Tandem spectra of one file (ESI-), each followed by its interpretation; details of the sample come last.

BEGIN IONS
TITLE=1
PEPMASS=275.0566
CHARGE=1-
104.0268 4
108.0219 2
133.0298 8 C8H5O2-
160.0171 2
161.0247 58 C9H5O3-
162.0278 2
189.0201 2
198.0325 4
202.9992 2
213.0558 8 C13H9O3-
229.0506 7 C13H9O4-
231.0665 100 C13H11O4-
232.0698 5
275.0564 58 precursor
END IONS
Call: Ion formula C14H11O6-; adduct and structure open. Collision energy 27.5.

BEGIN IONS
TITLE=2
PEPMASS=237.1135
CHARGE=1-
55.0188 100 C3H3O-
59.0138 4 C2H3O2-
78.9590 3
85.0296 4
87.0452 65 C4H7O2-
92.9980 4
101.0250 2
122.0374 14 C7H6O2-•
161.0973 8 C11H13O-
164.9829 3
178.1001 7
179.1078 75 C11H15O2-
180.0796 4
180.1111 3
193.0867 4 C11H13O3-
219.1392 2
237.1130 40 precursor
END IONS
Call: Ion C13H17O4-, likely [M-H]- of C13H18O4; structure open. Collision energy 27.5.

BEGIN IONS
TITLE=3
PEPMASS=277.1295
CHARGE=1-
55.0188 10 C3H3O-
57.0345 8 C3H5O-
59.0139 58 C2H3O2-
71.0139 100 C3H3O2-
73.0295 40 C3H5O2-
83.0140 21 C4H3O2-
85.0296 53 C4H5O2-
87.0088 6 C3H3O3-
89.0245 12 C3H5O3-
95.0141 8 C5H3O2-
99.0090 21 C4H3O3-
101.0245 100 C4H5O3-
113.0246 41 C5H5O3-
120.9967 9
159.0304 8 C6H7O5-
161.0457 27 C6H9O5-
177.0195 6
277.1294 15 precursor
END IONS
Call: Ion C12H21O7-, likely [M-H]- of C12H22O7; structure open. Collision energy 27.5.

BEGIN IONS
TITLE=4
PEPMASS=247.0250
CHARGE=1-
119.0503 3
131.0502 1 C9H7O-
135.0454 1
145.0296 3 C9H5O2-
147.0454 6 C9H7O2-
159.0457 2
161.0240 1 C9H5O3-
163.0403 3 C9H7O3-
173.0244 4
174.0324 2 C10H6O3-•
175.0401 10 C10H7O3-
185.0249 1
190.0276 3 C10H6O4-•
191.0352 14 C10H7O4-
201.0200 2
203.0351 7 C11H7O4-
219.0300 6 C11H7O5-
247.0249 100 precursor
END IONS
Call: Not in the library, but it fragments like Brevifolincarboxylic acid (O=C1CC(C(=O)O)c2c1oc(=O)c1cc(O)c(O)c(O)c21) offset by -43.9898 = -CO2. That gives C12H8O6 ([M-H]-). The scaffold is a hypothesis. Collision energy 27.5.

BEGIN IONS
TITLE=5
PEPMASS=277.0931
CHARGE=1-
55.0189 8 C3H3O-
59.0139 42 C2H3O2-
71.0139 100 C3H3O2-
71.0503 7 C4H7O-
73.0296 27 C3H5O2-
78.9591 14
83.0140 13 C4H3O2-
85.0296 48 C4H5O2-
89.0245 15 C3H5O3-
95.0139 8 C5H3O2-
96.9698 29
99.0089 15 C4H3O3-
101.0246 63 C4H5O3-
113.0247 46 C5H5O3-
115.0403 52 C5H7O3-
159.0296 7 C6H7O5-
161.0457 29 C6H9O5-
277.0930 23 precursor
END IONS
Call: Ion formula C11H17O8-; adduct and structure open. Collision energy 27.5.

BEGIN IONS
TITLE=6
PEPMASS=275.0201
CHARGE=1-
65.0033 4
79.9574 4
80.9653 2
93.0348 2
117.0348 11
121.0294 2
131.0507 3
145.0297 3
147.0088 2
147.0458 3
157.0292 4
158.0376 8
159.0453 6 C10H7O2-
187.0403 100 C11H7O3-
188.0435 5
202.9992 5
231.0300 27 C12H7O5-
275.0196 11 precursor
END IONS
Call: Ion formula C13H7O7-; adduct and structure open. Collision energy 27.5.

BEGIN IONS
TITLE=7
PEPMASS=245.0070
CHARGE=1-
59.0138 8 C2H3O2-
72.9932 5 C2HO3-
73.0296 4 C3H5O2-
78.9591 100 O3P-
83.0503 5
95.0503 5
96.9697 45 H2O4P-
97.0297 4 C5H5O2-
99.0090 5 C4H3O3-
101.0247 5 C4H5O3-
115.0517 10
119.0353 5 C4H7O4-
125.0248 6
139.0403 6
152.9960 40 C3H6O5P-
171.0063 15 C3H8O6P-
217.0144 5
227.0564 8
END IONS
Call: Ion C5H10O9P-, likely [M-H]- of C5H11O9P; structure open. Collision energy 27.5.

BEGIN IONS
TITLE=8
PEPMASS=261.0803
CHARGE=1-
79.9575 2
96.9602 100 HO4S-
261.0803 56 precursor
END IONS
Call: Ion C11H17O5S-, likely [M-H]- of C11H18O5S; structure open. Collision energy 27.5.

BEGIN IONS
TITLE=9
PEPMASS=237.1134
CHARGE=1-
55.0188 100 C3H3O-
59.0140 6 C2H3O2-
71.0139 5 C3H3O2-
73.0295 5 C3H5O2-
78.9590 6
85.0296 3
87.0452 63 C4H7O2-
92.9984 7
93.0344 3
95.0140 4
101.0245 5 C4H5O3-
121.0297 3
146.0741 3
149.0244 3
159.0819 13 C11H11O-
161.0974 49 C11H13O-
164.9832 9
237.1141 12 precursor
END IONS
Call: Ion C13H17O4-, likely [M-H]- of C13H18O4; structure open. Collision energy 27.5.

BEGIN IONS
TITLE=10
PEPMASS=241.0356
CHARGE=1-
83.0141 4
95.0140 7 C5H3O2-
111.0088 6 C5H3O3-
123.0090 80
125.0248 3
127.0039 8 C5H3O4-
136.9882 8
138.0324 46 C7H6O3-•
139.0039 10
153.0198 4
153.0559 40 C8H9O3-
154.0273 4
166.9987 60
181.0144 3 C8H5O5-
182.0222 78 C8H6O5-•
197.0456 100 C9H9O5-
198.0493 3
241.0352 32 precursor
END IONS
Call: Level 3: related to the [M-H]- ion of Syringic acid, COc1cc(C(=O)O)cc(OC)c1O, with +CO2 (+43.9898 Da). That gives C10H10O7 ([M-H]-). The formula is firmer than the structure. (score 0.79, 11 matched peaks). Collision energy 27.5.

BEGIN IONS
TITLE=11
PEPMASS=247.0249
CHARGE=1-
91.0553 3
103.0554 3
105.0347 18
119.0504 11
121.0297 3
130.0425 3
131.0505 6 C9H7O-
147.0454 27 C9H7O2-
158.0373 4
159.0453 8
175.0402 100 C10H7O3-
176.0436 4
177.0560 4
191.0353 9 C10H7O4-
203.0352 58 C11H7O4-
219.0305 4 C11H7O5-
221.0456 5
247.0250 66 precursor
END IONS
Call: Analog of Purpurogallin-4-carboxylic acid (O=C(O)c1cc(=O)c(O)c2c(O)c(O)c(O)cc2c1); mass difference -15.9949, -O. Likely C12H8O6, observed as [M-H]-. Likely change: one oxygen fewer (a deoxy form). The formula is firmer than the structure. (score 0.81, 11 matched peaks). Collision energy 27.5.

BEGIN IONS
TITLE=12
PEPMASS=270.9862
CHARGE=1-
71.0138 8 C3H3O2-
78.9591 46 O3P-
96.9697 100 H2O4P-
99.0090 2
120.9964 3
124.9882 6
142.9989 58 C5H3O5-
173.0095 20 C6H5O6-
END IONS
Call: Ion C6H8O10P-, likely [M-H]- of C6H9O10P; structure open. Collision energy 27.5.
Candidates for C6H9O10P [M-H]-, with the chance of each: O=C1OC(C(O)(CO)OP(=O)(O)O)C(O)=C1O (0.10); O=C1OC(C(O)CO)C(O)=C1OOP(=O)(O)O (0.05); O=C1OC(CO)(C(O)OP(=O)(O)O)C(O)=C1O (in silico) (0.05); O=C1OC(OP(=O)(O)O)(C(O)CO)C(O)=C1O (in silico) (0.03); not listed (0.77)

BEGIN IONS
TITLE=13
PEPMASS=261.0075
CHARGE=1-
72.9931 15 C2HO3-
75.0088 2
78.9591 15
79.9575 8
81.0347 2
93.0347 25 C6H5O-
96.9603 6 HO4S-
96.9697 12
107.0507 3
119.0504 48 C8H7O-
135.0454 30 C8H7O2-
163.0402 36 C9H7O3-
163.0618 2
181.0508 86 C9H9O4-
182.0542 2
199.0071 18 C8H7O4S-
215.0023 9 C8H7O5S-
261.0075 100 precursor
END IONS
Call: Ion formula C9H9O7S-; adduct and structure open. Collision energy 27.5.

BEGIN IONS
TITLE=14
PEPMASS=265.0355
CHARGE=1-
59.0138 4
71.0139 3
79.0554 5
105.0709 3
121.0661 4
131.0504 8 C9H7O-
133.0660 5 C9H9O-
134.0375 6
149.0610 55 C9H9O2-
150.0637 3
159.0453 15 C10H7O2-
162.0324 10
175.0404 2
177.0559 100 C10H9O3-
178.0592 3
193.0506 3
221.0457 51 C11H9O5-
265.0355 93 precursor
END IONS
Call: Ion C12H9O7-, likely [M-H]- of C12H10O7; structure open. Collision energy 27.5.

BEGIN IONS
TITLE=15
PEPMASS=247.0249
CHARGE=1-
119.0504 2
135.0454 1
145.0298 2 C9H5O2-
147.0454 3 C9H7O2-
163.0403 2 C9H7O3-
173.0247 3
174.0325 1
175.0404 2 C10H7O3-
177.0199 1 C9H5O4-
190.0273 3 C10H6O4-•
191.0353 12 C10H7O4-
201.0200 1
203.0352 1 C11H7O4-
218.0222 1
219.0302 5 C11H7O5-
229.0137 1
247.0249 100 precursor
END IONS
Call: Ion formula C12H7O6-; adduct and structure open. Collision energy 27.5.

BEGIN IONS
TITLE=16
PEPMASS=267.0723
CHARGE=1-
57.0346 5 C3H5O-
59.0139 26 C2H3O2-
71.0139 38 C3H3O2-
72.9931 5 C2HO3-
75.0088 15 C2H3O3-
85.0296 39 C4H5O2-
87.0089 16 C3H3O3-
89.0245 13 C3H5O3-
95.0139 7 C5H3O2-
99.0090 11 C4H3O3-
103.0037 4 C3H3O4-
113.0246 47 C5H5O3-
115.0038 2 C4H3O4-
117.0193 4 C4H5O4-
129.0194 3 C5H5O4-
175.0250 2 C6H7O6-
249.0622 5 C9H13O8-
267.0723 100 precursor
END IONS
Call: Ion C9H15O9-, likely [M-H]- of C9H16O9; structure open. Collision energy 27.5.
Candidates for C9H16O9 [M-H]-, with the chance of each: O=C(O)C1OC(OCC(O)CO)C(O)C(O)C1O (in silico) (0.06); O=C(O)C1OC(C(O)C(O)CO)C(O)C(O)C1O (0.05); O=C(O)C1OC(OC(CO)CO)C(O)C(O)C1O (in silico) (0.04); not listed (0.85)

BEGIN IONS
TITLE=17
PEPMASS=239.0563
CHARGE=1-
59.0138 3
72.9931 9 C2HO3-
96.9600 3
121.0661 77 C8H9O-
133.0661 100 C9H9O-
134.0694 3
149.0609 39 C9H9O2-
151.0231 3
151.0766 6 C9H11O2-
177.0558 26 C10H9O3-
179.0554 3
195.0664 36 C10H11O4-
221.0456 5 C11H9O5-
239.0563 45 precursor
END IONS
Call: Ion C11H11O6-, likely [M-H]- of C11H12O6; structure open. Collision energy 27.5.

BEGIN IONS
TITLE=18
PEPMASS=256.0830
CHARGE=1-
72.0456 7 C3H6NO-
82.0299 33 C4H4NO-
93.0347 7 C6H5O-
98.0248 24 C4H4NO2-
98.0613 10 C5H8NO-
100.0406 18 C4H6NO2-
120.9965 5
126.0563 11 C6H8NO2-
126.0926 12 C7H12NO-
128.0719 13 C6H10NO2-
148.0772 9 C9H10NO-
150.0925 29 C9H12NO-
168.1035 6 C9H14NO2-
184.0978 9 C9H14NO3-
210.0774 26 C10H12NO4-
212.0932 31 C10H14NO4-
228.0876 10 C10H14NO5-
256.0829 100 precursor
END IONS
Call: Ion formula C11H14NO6-; adduct and structure open. Class: Carboxylic acids and derivatives. Collision energy 27.5.

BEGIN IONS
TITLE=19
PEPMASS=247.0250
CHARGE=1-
105.0347 9
119.0503 7
121.0299 2
131.0505 3 C9H7O-
145.0296 3 C9H5O2-
147.0454 17 C9H7O2-
158.0374 2
159.0452 5
163.0404 3 C9H7O3-
173.0246 3
175.0401 56 C10H7O3-
176.0437 2
190.0272 3
191.0352 13 C10H7O4-
203.0351 32 C11H7O4-
219.0299 5 C11H7O5-
221.0458 3
247.0248 100 precursor
END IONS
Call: Level 3: related to the [M-H]- ion of Purpurogallin-4-carboxylic acid, O=C(O)c1cc(=O)c(O)c2c(O)c(O)c(O)cc2c1, with -O (-15.9949 Da). Ion C12H7O6-, neutral C12H8O6. The formula is firmer than the structure. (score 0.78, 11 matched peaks). Collision energy 27.5.

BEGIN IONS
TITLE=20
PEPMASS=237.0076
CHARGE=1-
59.0139 3
69.9221 2
71.0139 31 C3H3O2-
72.9932 2
75.0088 4 C2H3O3-
87.0089 20 C3H3O3-
99.0089 3
105.0018 11 C3H5O2S-
115.0039 73 C4H3O4-
120.9967 100 C3H5O3S-
125.0246 4
129.0196 4
148.9918 7 C4H5O4S-
149.0270 2
193.0146 2
205.0360 2
237.0075 14 precursor
END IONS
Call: Ion formula C7H9O7S-; adduct and structure open. Collision energy 27.5.

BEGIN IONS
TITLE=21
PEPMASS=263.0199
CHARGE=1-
87.0088 3
121.0294 2
125.9961 4
135.0450 2
145.0298 2 C9H5O2-
149.0247 5 C8H5O3-
163.0405 3 C9H7O3-
165.0196 4 C8H5O4-
173.0243 2
183.0667 3
191.0352 5 C10H7O4-
192.0065 7
193.0143 26 C9H5O5-
217.0147 3
221.0091 2
235.0250 24 C11H7O6-
245.0095 3
263.0199 100 precursor
END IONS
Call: Ion formula C12H7O7-; adduct and structure open. Collision energy 27.5.

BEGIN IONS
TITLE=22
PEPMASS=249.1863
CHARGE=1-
59.0138 5 C2H3O2-
65.0035 6 C4HO-
71.0138 3 C3H3O2-
85.0296 2 C4H5O2-
89.0035 5
92.9982 3
95.0142 7 C5H3O2-
112.9858 3
148.9882 2
154.9742 2
160.9880 4
176.9829 7
177.0189 3
204.0431 2
204.9791 6
205.0147 3
205.1599 33 C14H21O-
249.1860 100 precursor
END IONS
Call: Ion formula C16H25O2-; adduct and structure open. Collision energy 27.5.

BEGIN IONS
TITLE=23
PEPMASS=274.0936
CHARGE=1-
69.8930 3
72.0456 14 C3H6NO-
82.0299 13 C4H4NO-
98.0249 38 C4H4NO2-
100.0406 3
100.0769 10 C5H10NO-
128.1083 20 C7H14NO-
146.0825 32 C6H12NO3-
148.0773 7 C9H10NO-
156.1030 3
166.0875 20 C9H12NO2-
182.0824 5 C9H12NO3-
184.0979 12 C9H14NO3-
212.0931 100 C10H14NO4-
213.0967 4
228.0879 7 C10H14NO5-
230.1035 20 C10H16NO5-
274.0935 48 precursor
END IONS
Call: Ion formula C11H16NO7-; adduct and structure open. Collision energy 27.5.

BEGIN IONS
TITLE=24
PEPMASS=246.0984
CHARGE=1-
85.0296 24 C4H5O2-
101.0245 17 C4H5O3-
116.0719 100 C5H10NO2-
128.1084 17 C7H14NO-
129.0196 93 C5H5O4-
147.0455 2
154.0877 3
156.1030 6 C8H14NO2-
173.0246 2
175.0401 3
191.0353 7
203.0354 2
219.0295 3
228.0880 12 C10H14NO5-
246.0984 22 precursor
END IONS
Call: Ion formula C10H16NO6-; adduct and structure open. Class: Carboxylic acids and derivatives. Collision energy 27.5.

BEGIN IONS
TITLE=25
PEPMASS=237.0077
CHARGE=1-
59.0138 3
71.0139 31 C3H3O2-
85.0296 3
87.0089 54 C3H3O3-
90.9860 4 C2H3O2S-
99.0088 4
105.0017 10 C3H5O2S-
105.0382 5 C4H9OS-
115.0039 70 C4H3O4-
120.9967 100 C3H5O3S-
125.0247 3
129.0196 10 C5H5O4-
137.0247 3
148.9917 6 C4H5O4S-
149.0278 8 C5H9O3S-
191.0349 3
193.0153 4
237.0072 14 precursor
END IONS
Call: Ion formula C7H9O7S-; adduct and structure open. Collision energy 27.5.

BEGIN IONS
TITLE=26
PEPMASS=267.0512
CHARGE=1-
124.0170 3
137.0247 4 C7H5O3-
138.0325 67 C7H6O3-•
149.0246 3
150.0326 5
151.0767 5 C9H11O2-
164.0482 7
179.0716 100 C10H11O3-
180.0751 3
205.0509 4 C11H9O4-
223.0615 20 C11H11O5-
249.0410 3
267.0513 14 precursor
END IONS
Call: Ion C12H11O7-, likely [M-H]- of C12H12O7; structure open. Collision energy 27.5.

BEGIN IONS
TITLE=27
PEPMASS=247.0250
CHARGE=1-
105.0346 1
117.0348 1 C8H5O-
119.0505 2
129.0345 1 C9H5O-
135.0454 1
145.0295 3 C9H5O2-
147.0453 4 C9H7O2-
159.0454 1
163.0403 3 C9H7O3-
173.0245 6
174.0322 1
175.0400 4 C10H7O3-
190.0273 4 C10H6O4-•
191.0351 13 C10H7O4-
201.0192 1
203.0351 4 C11H7O4-
219.0299 6 C11H7O5-
247.0248 100 precursor
END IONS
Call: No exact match. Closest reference: Brevifolincarboxylic acid, O=C1CC(C(=O)O)c2c1oc(=O)c1cc(O)c(O)c(O)c21 ([M-H]- 291.0146), shifted by -43.9898 (-CO2). So [M-H]- of C12H8O6. Suggests a carboxyl group missing. Collision energy 27.5.

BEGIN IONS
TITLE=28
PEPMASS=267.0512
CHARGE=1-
59.0139 3
109.0298 2
124.0169 5
125.0248 6 C6H5O3-
137.0246 6 C7H5O3-
138.0325 72 C7H6O3-•
149.0247 4
150.0325 6
151.0405 4 C8H7O3-
151.0768 6 C9H11O2-
164.0481 6
177.0558 3
179.0716 100 C10H11O3-
180.0751 3
205.0507 16 C11H9O4-
223.0615 20 C11H11O5-
249.0403 5 C12H9O6-
267.0513 45 precursor
END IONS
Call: Ion C12H11O7-, likely [M-H]- of C12H12O7; structure open. Collision energy 27.5.

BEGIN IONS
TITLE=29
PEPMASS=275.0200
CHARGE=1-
145.0296 2 C9H5O2-
147.0452 4
157.0296 2
159.0455 1 C10H7O2-
163.0404 1
173.0249 4
175.0406 3 C10H7O3-
185.0251 3
191.0354 3 C10H7O4-
201.0198 7
202.0259 1
203.0353 8 C11H7O4-
219.0300 3 C11H7O5-
229.0144 22
231.0300 2 C12H7O5-
257.0094 20
258.0168 9
275.0201 100 precursor
END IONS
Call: Ion formula C13H7O7-; adduct and structure open. Collision energy 27.5.

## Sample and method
Species named by the depositors: Punica granatum
Mass spectrometer: Q Exactive
Project: Reference metabolome of Punica granatum, several tissues, redundant spectra removed
